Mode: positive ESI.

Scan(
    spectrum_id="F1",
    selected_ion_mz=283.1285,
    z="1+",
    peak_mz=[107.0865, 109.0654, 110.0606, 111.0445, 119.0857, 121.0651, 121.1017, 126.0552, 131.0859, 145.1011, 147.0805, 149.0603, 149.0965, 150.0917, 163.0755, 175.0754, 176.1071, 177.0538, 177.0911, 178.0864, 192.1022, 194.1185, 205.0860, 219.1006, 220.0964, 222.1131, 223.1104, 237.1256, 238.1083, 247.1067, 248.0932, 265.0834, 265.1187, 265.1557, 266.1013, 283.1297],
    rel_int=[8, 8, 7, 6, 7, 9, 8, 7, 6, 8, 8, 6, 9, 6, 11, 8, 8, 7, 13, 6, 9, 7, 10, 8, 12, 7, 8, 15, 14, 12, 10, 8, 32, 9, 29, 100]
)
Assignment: Composition C13H19N2O5+; not identified further. (p = 0.99). tR 110 s.
Peak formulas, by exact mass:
- m/z 283.1297 C13H19N2O5+ (precursor)
- m/z 265.1187 C13H17N2O4+ (loss of H2O)
- m/z 248.0932 C13H14NO4+ (loss of H2O + NH3)
- m/z 238.1083 C12H16NO4+ (loss of CH3NO)
- m/z 222.1131 C12H16NO3+ (loss of CH3NO2)
- m/z 205.0860 C12H13O3+ (loss of CH6N2O2)
- m/z 194.1185 C11H16NO2+ (loss of C2H3NO3)
- m/z 192.1022 C11H14NO2+ (loss of C2H5NO3)
- m/z 178.0864 C10H12NO2+
- m/z 177.0911 C11H13O2+
- m/z 176.1071 C11H14NO+
- m/z 175.0754 C11H11O2+
- m/z 163.0755 C10H11O2+
- m/z 150.0917 C9H12NO+
- m/z 149.0965 C10H13O+
- m/z 149.0603 C9H9O2+
- m/z 147.0805 C10H11O+
- m/z 145.1011 C11H13+
- m/z 131.0859 C10H11+
- m/z 126.0552 C6H8NO2+
- m/z 121.1017 C9H13+
- m/z 121.0651 C8H9O+
- m/z 119.0857 C9H11+
- m/z 111.0445 C6H7O2+
- m/z 110.0606 C6H8NO+
- m/z 109.0654 C7H9O+
- m/z 107.0865 C8H11+

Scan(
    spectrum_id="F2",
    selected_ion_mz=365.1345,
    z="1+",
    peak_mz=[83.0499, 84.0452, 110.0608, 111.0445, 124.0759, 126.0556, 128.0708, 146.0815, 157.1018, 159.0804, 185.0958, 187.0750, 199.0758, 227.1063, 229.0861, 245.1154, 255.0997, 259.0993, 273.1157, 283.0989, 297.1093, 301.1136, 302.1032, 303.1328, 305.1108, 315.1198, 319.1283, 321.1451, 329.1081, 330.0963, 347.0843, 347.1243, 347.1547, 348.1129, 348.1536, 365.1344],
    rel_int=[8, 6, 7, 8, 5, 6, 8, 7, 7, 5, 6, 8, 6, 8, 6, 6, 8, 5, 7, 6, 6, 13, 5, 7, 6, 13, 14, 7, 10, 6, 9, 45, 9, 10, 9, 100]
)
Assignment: Composition C17H21N2O7+; not identified further. (p = 0.93). tR 119 s.
Peak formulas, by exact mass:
- m/z 365.1344 C17H21N2O7+ (precursor)
- m/z 347.1243 C17H19N2O6+ (loss of H2O)
- m/z 321.1451 C16H21N2O5+ (loss of CO2)
- m/z 315.1198 C13H19N2O7+ (loss of C4H2)
- m/z 302.1032 C16H16NO5+ (loss of CH5NO2)
- m/z 297.1093 C13H17N2O6+ (loss of C4H4O)
- m/z 229.0861 C14H13O3+
- m/z 227.1063 C15H15O2+
- m/z 199.0758 C13H11O2+
- m/z 187.0750 C12H11O2+
- m/z 185.0958 C13H13O+
- m/z 159.0804 C11H11O+
- m/z 157.1018 C12H13+
- m/z 146.0815 C6H12NO3+
- m/z 128.0708 C6H10NO2+
- m/z 126.0556 C6H8NO2+
- m/z 124.0759 C7H10NO+
- m/z 111.0445 C6H7O2+
- m/z 110.0608 C6H8NO+
- m/z 84.0452 C4H6NO+
- m/z 83.0499 C5H7O+

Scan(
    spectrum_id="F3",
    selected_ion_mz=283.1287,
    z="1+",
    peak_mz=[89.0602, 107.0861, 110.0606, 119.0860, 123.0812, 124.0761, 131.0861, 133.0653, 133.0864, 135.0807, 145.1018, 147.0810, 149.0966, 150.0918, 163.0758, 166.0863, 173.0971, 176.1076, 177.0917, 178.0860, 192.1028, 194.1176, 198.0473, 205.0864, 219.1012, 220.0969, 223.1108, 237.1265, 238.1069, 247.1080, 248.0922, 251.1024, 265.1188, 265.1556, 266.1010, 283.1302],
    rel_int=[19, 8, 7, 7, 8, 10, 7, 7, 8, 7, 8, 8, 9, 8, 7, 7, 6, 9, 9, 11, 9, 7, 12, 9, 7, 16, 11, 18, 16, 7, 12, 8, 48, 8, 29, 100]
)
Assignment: Composition C13H19N2O5+; not identified further. (p = 0.98). tR 139 s.
Peak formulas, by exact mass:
- m/z 283.1302 C13H19N2O5+ (precursor)
- m/z 265.1188 C13H17N2O4+ (loss of H2O)
- m/z 251.1024 C12H15N2O4+ (loss of CH4O)
- m/z 248.0922 C13H14NO4+ (loss of H2O + NH3)
- m/z 247.1080 C13H15N2O3+ (loss of 2 H2O)
- m/z 220.0969 C12H14NO3+ (loss of CH5NO2)
- m/z 205.0864 C12H13O3+ (loss of CH6N2O2)
- m/z 194.1176 C11H16NO2+ (loss of C2H3NO3)
- m/z 192.1028 C11H14NO2+ (loss of C2H5NO3)
- m/z 178.0860 C10H12NO2+
- m/z 177.0917 C11H13O2+
- m/z 176.1076 C11H14NO+
- m/z 173.0971 C12H13O+
- m/z 166.0863 C9H12NO2+
- m/z 163.0758 C10H11O2+
- m/z 150.0918 C9H12NO+
- m/z 149.0966 C10H13O+
- m/z 147.0810 C10H11O+
- m/z 145.1018 C11H13+
- m/z 135.0807 C9H11O+
- m/z 133.0864 C6H13O3+
- m/z 133.0653 C9H9O+
- m/z 131.0861 C10H11+
- m/z 124.0761 C7H10NO+
- m/z 123.0812 C8H11O+
- m/z 119.0860 C9H11+
- m/z 110.0606 C6H8NO+
- m/z 107.0861 C8H11+
- m/z 89.0602 C4H9O2+

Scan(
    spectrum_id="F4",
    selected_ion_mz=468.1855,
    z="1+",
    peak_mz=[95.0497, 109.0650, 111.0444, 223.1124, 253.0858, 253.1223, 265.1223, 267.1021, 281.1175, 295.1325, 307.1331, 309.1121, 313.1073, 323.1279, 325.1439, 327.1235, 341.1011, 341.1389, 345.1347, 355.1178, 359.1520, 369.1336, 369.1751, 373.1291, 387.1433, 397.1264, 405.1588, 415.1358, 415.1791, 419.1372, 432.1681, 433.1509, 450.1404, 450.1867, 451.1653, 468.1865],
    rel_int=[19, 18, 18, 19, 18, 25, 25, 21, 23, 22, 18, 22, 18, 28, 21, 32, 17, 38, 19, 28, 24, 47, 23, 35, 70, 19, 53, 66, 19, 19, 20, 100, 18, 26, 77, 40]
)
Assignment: C22H30NO10+; most likely C22H26O10 as [M+NH4]+. No structure assigned. (p = 0.97). tR 262 s.
Peak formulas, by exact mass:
- m/z 468.1865 C22H30NO10+ (precursor)
- m/z 433.1509 C22H25O9+ (loss of H2O + NH3)
- m/z 432.1681 C22H26NO8+ (loss of 2 H2O)
- m/z 387.1433 C21H23O7+ (loss of CH7NO3)
- m/z 373.1291 C20H21O7+ (loss of C2H9NO3)
- m/z 369.1336 C21H21O6+ (loss of CH9NO4)
- m/z 355.1178 C20H19O6+
- m/z 345.1347 C19H21O6+
- m/z 341.1389 C20H21O5+
- m/z 327.1235 C19H19O5+
- m/z 325.1439 C20H21O4+
- m/z 323.1279 C20H19O4+
- m/z 309.1121 C19H17O4+
- m/z 307.1331 C20H19O3+
- m/z 295.1325 C19H19O3+
- m/z 253.1223 C17H17O2+
- m/z 253.0858 C16H13O3+
- m/z 223.1124 C16H15O+
- m/z 111.0444 C6H7O2+
- m/z 109.0650 C7H9O+
- m/z 95.0497 C6H7O+

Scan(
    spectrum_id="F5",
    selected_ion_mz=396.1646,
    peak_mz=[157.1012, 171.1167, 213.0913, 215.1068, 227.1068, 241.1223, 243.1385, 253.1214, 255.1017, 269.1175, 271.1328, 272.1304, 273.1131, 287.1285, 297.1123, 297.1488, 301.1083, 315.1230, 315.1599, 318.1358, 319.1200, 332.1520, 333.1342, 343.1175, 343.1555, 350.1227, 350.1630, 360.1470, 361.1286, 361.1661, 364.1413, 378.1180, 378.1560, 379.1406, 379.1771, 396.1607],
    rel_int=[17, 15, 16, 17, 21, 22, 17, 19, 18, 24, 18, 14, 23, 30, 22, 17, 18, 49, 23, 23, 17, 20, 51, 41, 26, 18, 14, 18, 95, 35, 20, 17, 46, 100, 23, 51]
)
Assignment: No annotation. tR 263 s.

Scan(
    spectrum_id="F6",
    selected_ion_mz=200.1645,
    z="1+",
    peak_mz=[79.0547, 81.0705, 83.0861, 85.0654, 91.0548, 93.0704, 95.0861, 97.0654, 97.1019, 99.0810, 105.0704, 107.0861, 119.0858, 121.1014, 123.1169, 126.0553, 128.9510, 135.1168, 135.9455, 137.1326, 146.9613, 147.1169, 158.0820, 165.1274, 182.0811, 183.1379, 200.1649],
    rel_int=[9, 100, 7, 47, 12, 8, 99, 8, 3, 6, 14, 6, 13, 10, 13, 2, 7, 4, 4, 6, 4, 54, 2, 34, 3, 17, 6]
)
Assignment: Composition C11H22NO2+; not identified further. (p = 0.96). tR 462 s.
Peak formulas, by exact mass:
- m/z 200.1649 C11H22NO2+ (precursor)
- m/z 183.1379 C11H19O2+ (loss of NH3)
- m/z 165.1274 C11H17O+ (loss of H2O + NH3)
- m/z 147.1169 C11H15+ (loss of 2 H2O + NH3)
- m/z 137.1326 C10H17+ (loss of CH5NO2)
- m/z 123.1169 C9H15+ (loss of C2H7NO2)
- m/z 121.1014 C9H13+ (loss of C2H9NO2)
- m/z 119.0858 C9H11+ (loss of C2H11NO2)
- m/z 107.0861 C8H11+ (loss of C3H11NO2)
- m/z 105.0704 C8H9+ (loss of C3H13NO2)
- m/z 99.0810 C6H11O+
- m/z 97.0654 C6H9O+
- m/z 95.0861 C7H11+
- m/z 93.0704 C7H9+
- m/z 91.0548 C7H7+
- m/z 85.0654 C5H9O+
- m/z 83.0861 C6H11+
- m/z 81.0705 C6H9+
- m/z 79.0547 C6H7+

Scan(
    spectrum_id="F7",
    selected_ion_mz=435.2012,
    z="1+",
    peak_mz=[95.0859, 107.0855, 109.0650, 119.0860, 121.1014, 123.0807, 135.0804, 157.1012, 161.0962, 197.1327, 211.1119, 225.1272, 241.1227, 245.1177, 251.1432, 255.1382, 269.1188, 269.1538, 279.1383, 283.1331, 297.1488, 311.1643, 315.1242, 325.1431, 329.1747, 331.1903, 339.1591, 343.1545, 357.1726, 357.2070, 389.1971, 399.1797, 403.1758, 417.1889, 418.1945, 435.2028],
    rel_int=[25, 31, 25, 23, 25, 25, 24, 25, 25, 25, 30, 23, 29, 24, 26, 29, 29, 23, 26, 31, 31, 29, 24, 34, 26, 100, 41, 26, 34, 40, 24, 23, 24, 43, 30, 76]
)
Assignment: Composition C23H31O8+; not identified further. (p = 0.99). tR 472 s.
Peak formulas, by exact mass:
- m/z 435.2028 C23H31O8+ (precursor)
- m/z 403.1758 C22H27O7+ (loss of CH4O)
- m/z 399.1797 C23H27O6+ (loss of 2 H2O)
- m/z 389.1971 C22H29O6+ (loss of CH2O2)
- m/z 357.2070 C22H29O4+ (loss of CH2O4)
- m/z 343.1545 C20H23O5+ (loss of C3H8O3)
- m/z 339.1591 C21H23O4+ (loss of C2H8O4)
- m/z 331.1903 C20H27O4+
- m/z 329.1747 C20H25O4+
- m/z 325.1431 C20H21O4+
- m/z 315.1242 C18H19O5+
- m/z 311.1643 C20H23O3+
- m/z 297.1488 C19H21O3+
- m/z 283.1331 C18H19O3+
- m/z 269.1538 C18H21O2+
- m/z 269.1188 C17H17O3+
- m/z 255.1382 C17H19O2+
- m/z 251.1432 C18H19O+
- m/z 245.1177 C15H17O3+
- m/z 241.1227 C16H17O2+
- m/z 225.1272 C16H17O+
- m/z 211.1119 C15H15O+
- m/z 197.1327 C15H17+
- m/z 161.0962 C11H13O+
- m/z 157.1012 C12H13+
- m/z 135.0804 C9H11O+
- m/z 123.0807 C8H11O+
- m/z 121.1014 C9H13+
- m/z 119.0860 C9H11+
- m/z 109.0650 C7H9O+
- m/z 107.0855 C8H11+
- m/z 95.0859 C7H11+

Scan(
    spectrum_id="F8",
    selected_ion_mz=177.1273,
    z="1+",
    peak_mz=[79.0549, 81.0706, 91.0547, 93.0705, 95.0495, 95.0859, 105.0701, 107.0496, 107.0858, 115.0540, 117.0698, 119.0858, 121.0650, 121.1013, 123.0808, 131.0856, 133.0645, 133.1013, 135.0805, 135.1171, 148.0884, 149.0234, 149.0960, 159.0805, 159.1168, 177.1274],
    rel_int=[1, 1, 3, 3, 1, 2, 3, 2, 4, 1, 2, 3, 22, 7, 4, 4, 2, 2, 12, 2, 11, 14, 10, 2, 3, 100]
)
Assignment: Composition C12H17O+; not identified further. (p = 1.00). tR 587 s.
Peak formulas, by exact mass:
- m/z 177.1274 C12H17O+ (precursor)
- m/z 159.1168 C12H15+ (loss of H2O)
- m/z 149.0960 C10H13O+ (loss of C2H4)
- m/z 148.0884 C10H12O+•
- m/z 135.1171 C10H15+ (loss of C2H2O)
- m/z 135.0805 C9H11O+ (loss of C3H6)
- m/z 133.1013 C10H13+ (loss of C2H4O)
- m/z 133.0645 C9H9O+ (loss of C3H8)
- m/z 131.0856 C10H11+ (loss of C2H6O)
- m/z 123.0808 C8H11O+ (loss of C4H6)
- m/z 121.1013 C9H13+ (loss of C3H4O)
- m/z 121.0650 C8H9O+ (loss of C4H8)
- m/z 119.0858 C9H11+ (loss of C3H6O)
- m/z 117.0698 C9H9+ (loss of C3H8O)
- m/z 115.0540 C9H7+ (loss of C3H10O)
- m/z 107.0858 C8H11+ (loss of C4H6O)
- m/z 107.0496 C7H7O+ (loss of C5H10)
- m/z 105.0701 C8H9+ (loss of C4H8O)
- m/z 95.0859 C7H11+ (loss of C5H6O)
- m/z 95.0495 C6H7O+ (loss of C6H10)
- m/z 93.0705 C7H9+ (loss of C5H8O)
- m/z 91.0547 C7H7+ (loss of C5H10O)
- m/z 81.0706 C6H9+ (loss of C6H8O)
- m/z 79.0549 C6H7+ (loss of C6H10O)

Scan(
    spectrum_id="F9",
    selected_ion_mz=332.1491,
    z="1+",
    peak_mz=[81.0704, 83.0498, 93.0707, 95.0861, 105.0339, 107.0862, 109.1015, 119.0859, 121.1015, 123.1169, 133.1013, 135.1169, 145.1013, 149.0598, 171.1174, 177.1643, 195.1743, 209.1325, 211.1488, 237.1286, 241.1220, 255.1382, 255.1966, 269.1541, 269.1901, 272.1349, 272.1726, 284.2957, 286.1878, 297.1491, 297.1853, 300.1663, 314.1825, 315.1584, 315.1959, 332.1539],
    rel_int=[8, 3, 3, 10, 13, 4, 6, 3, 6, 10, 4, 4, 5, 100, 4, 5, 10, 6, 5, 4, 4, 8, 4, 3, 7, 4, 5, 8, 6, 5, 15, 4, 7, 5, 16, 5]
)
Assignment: Composition C18H22NO5+; not identified further. (p = 0.94). tR 597 s.
Peak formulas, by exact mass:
- m/z 332.1539 C18H22NO5+ (precursor)
- m/z 255.1382 C17H19O2+ (loss of CH3NO3)
- m/z 237.1286 C17H17O+ (loss of CH5NO4)
- m/z 211.1488 C16H19+
- m/z 209.1325 C16H17+
- m/z 149.0598 C9H9O2+
- m/z 145.1013 C11H13+
- m/z 135.1169 C10H15+
- m/z 123.1169 C9H15+
- m/z 121.1015 C9H13+
- m/z 109.1015 C8H13+
- m/z 107.0862 C8H11+
- m/z 105.0339 C7H5O+
- m/z 95.0861 C7H11+
- m/z 81.0704 C6H9+

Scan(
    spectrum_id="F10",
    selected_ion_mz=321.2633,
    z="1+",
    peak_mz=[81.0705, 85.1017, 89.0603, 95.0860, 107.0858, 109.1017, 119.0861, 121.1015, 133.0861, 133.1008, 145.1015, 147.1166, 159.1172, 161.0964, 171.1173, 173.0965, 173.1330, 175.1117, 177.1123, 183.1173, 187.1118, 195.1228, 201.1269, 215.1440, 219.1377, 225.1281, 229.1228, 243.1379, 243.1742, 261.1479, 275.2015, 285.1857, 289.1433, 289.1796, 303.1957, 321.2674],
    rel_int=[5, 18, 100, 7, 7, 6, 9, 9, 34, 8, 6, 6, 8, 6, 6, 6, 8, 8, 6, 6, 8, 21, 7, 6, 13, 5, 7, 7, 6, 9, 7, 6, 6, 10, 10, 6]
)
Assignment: C17H37O5+; most likely C17H36O5 as [M+H]+. No structure assigned. Likely class: Organooxygen compounds. (p = 0.97). tR 602 s.
Peak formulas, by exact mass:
- m/z 321.2674 C17H37O5+ (precursor)
- m/z 195.1228 C8H19O5+
- m/z 173.1330 C13H17+
- m/z 159.1172 C12H15+
- m/z 147.1166 C11H15+
- m/z 145.1015 C11H13+
- m/z 133.1008 C10H13+
- m/z 121.1015 C9H13+
- m/z 119.0861 C9H11+
- m/z 109.1017 C8H13+
- m/z 107.0858 C8H11+
- m/z 95.0860 C7H11+
- m/z 85.1017 C6H13+
- m/z 81.0705 C6H9+
Structure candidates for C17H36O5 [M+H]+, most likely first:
- 2-[2-[2-(2-nonoxyethoxy)ethoxy]ethoxy]ethanol, CCCCCCCCCOCCOCCOCCOCCO 27%
- none of these 73%

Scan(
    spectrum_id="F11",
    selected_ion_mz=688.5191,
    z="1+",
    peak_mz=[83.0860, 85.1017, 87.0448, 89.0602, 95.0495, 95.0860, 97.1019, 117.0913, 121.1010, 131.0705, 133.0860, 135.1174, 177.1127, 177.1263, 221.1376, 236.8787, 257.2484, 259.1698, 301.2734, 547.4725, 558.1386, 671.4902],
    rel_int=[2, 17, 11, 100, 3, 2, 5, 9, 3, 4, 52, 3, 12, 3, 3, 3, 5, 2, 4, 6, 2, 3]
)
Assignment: C34H74NO12+; most likely C34H70O12 as [M+NH4]+. No structure assigned. Likely class: Organooxygen compounds. (p = 0.97). tR 647 s.
Peak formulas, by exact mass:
- m/z 301.2734 C18H37O3+
- m/z 257.2484 C16H33O2+
- m/z 177.1127 C8H17O4+
- m/z 133.0860 C6H13O3+
- m/z 131.0705 C6H11O3+
- m/z 117.0913 C6H13O2+
- m/z 97.1019 C7H13+
- m/z 89.0602 C4H9O2+
- m/z 87.0448 C4H7O2+
- m/z 85.1017 C6H13+
Structure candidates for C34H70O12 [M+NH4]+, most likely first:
- CCCCCCCCCCCCOCCOCCOCCOCCOCCOCCOCCOCCOCCOCCOCCO 46%
- CCCCCCCCCCOCC(C)OCC(C)OCCOCCOCCOCCOCCOCCOCCOCCOCCO (in silico) 6%
- none of these 48%

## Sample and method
Source given for the study: environmental samples
MS platform: Q Exactive
Preparation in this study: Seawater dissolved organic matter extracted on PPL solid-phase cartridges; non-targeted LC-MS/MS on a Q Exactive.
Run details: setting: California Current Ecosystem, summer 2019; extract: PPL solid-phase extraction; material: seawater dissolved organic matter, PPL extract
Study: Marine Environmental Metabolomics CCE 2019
Keywords: Metabolomics, Dissolved Organic Matter, DOM, Environmental Metabolomics, California Current Ecosystem
Accession: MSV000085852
